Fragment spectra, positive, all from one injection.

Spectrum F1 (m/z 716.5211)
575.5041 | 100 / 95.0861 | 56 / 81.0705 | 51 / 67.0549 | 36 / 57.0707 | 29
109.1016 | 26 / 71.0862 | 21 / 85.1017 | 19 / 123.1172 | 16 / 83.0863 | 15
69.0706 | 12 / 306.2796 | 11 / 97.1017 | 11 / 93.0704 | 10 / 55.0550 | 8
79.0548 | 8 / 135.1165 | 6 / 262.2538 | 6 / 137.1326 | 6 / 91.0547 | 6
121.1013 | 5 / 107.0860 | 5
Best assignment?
Level 3: PE 34:2 | C39H74NO8P | [M+H]+. Sum composition; the individual chains are not resolved. Retention 444 s.

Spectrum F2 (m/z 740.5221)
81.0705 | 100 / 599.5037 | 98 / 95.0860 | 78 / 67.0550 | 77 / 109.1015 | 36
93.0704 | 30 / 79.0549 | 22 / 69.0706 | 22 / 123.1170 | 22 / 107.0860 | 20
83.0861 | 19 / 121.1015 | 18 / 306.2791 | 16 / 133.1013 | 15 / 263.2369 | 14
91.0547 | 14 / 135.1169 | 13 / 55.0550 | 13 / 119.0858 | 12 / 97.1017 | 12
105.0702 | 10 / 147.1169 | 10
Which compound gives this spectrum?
Fragments are those of a phosphatidylethanolamine. Mass fits PE 36:4, C41H74NO8P, as [M+H]+. Sum composition; the individual chains are not resolved. Retention 422 s.

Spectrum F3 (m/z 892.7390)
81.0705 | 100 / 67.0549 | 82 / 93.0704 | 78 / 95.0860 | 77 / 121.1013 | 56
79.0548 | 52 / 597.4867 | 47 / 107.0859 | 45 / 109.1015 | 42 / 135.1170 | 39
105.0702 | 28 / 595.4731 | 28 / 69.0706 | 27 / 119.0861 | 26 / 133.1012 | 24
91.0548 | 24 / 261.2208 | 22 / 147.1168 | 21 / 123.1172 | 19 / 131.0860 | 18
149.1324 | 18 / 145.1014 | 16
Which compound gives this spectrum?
[M+NH4]+ of TG 54:8, C57H94O6 (rule-based lipid annotation). Sum composition; the individual chains are not resolved. Retention 546 s.

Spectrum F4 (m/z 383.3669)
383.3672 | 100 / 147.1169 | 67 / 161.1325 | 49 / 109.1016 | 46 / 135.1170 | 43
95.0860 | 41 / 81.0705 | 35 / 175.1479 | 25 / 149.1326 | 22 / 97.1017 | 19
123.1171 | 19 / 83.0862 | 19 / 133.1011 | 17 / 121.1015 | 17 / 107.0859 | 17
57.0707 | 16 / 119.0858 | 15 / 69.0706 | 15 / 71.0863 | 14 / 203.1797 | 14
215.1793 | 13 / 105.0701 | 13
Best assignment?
Main product ions: 161.1325 C12H17+, 147.1169 C11H15+. Composition C28H47+; not identified further. Likely class: Steroids and steroid derivatives. Estimated probability 1.00. Retention 422 s.
Structure candidates, most likely first: Campesterol, CC(C)C(C)CCC(C)C1CCC2C3CC=C4CC(O)CCC4(C)C3CCC12C as [M+H-H2O]+: 0.26; 6alpha-hydroxycampestanol, CC(C)C(C)CCC(C)C1CCC2C3CC(O)C4CC(O)CCC4(C)C3CCC12C as [M+H-2H2O]+: 0.04; something else: 0.70

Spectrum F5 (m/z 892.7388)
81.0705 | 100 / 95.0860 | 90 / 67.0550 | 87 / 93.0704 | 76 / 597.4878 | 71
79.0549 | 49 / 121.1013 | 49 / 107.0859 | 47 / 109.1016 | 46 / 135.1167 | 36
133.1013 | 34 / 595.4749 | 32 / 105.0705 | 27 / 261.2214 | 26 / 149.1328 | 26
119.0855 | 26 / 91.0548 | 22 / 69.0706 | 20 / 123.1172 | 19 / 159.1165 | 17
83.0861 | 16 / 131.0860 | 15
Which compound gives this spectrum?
[M+NH4]+ of TG 54:8, C57H94O6 (rule-based lipid annotation). Sum composition; the individual chains are not resolved. Retention 592 s.

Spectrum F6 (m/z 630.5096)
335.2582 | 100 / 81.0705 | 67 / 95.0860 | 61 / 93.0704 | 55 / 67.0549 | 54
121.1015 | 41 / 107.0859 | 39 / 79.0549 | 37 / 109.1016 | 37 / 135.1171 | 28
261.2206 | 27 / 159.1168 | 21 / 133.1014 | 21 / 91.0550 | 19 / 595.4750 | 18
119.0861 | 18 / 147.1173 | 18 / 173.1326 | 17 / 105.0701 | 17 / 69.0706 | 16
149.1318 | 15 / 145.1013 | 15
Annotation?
diacylglycerol; DG 18:3_18:3; C39H64O5; [M+NH4]+. Double-bond positions are not determined. Retention 472 s.

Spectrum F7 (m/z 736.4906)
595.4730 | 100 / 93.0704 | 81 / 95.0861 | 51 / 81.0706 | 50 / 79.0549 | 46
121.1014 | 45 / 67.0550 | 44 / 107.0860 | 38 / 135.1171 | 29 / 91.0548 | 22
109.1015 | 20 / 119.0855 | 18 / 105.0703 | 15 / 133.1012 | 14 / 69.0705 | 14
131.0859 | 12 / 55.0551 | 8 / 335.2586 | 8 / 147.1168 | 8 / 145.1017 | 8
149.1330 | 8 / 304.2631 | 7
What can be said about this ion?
Level 3: PE 36:6 | C41H70NO8P | [M+H]+. Retention 435 s.

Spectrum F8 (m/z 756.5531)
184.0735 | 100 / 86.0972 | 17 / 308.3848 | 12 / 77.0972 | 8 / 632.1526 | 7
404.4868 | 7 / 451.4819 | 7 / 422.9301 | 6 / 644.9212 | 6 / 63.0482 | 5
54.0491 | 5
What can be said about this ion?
Peaks explained: 184.0735 C5H15NO4P+, 86.0972 C5H12N+. Level 3: PC 34:3 | C42H78NO8P | [M+H]+. Retention 471 s.

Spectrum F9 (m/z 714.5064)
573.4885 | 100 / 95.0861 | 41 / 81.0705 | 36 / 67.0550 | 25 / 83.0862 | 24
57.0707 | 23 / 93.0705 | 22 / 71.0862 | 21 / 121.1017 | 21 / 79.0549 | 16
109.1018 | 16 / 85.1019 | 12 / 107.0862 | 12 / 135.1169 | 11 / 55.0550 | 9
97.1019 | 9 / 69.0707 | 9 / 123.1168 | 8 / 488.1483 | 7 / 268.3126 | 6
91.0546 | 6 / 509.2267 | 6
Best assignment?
Lipid: PE 34:3 (C39H72NO8P, [M+H]+). Retention 428 s.

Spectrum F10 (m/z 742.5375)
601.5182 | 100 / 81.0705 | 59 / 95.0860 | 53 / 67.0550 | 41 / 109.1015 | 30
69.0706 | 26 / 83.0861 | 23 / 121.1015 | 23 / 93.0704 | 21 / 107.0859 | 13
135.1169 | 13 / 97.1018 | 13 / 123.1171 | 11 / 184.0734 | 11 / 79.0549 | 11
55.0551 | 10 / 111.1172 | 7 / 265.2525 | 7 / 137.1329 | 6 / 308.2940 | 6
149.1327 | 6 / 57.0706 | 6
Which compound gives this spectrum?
Composition C41H77NO8P+; not identified further. Likely class: Glycerophospholipids. Estimated probability 1.00. Retention 421 s.

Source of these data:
Study organism: Homo sapiens
Acquired on: Q Exactive
Extract: methanol-water (1:1)
Method: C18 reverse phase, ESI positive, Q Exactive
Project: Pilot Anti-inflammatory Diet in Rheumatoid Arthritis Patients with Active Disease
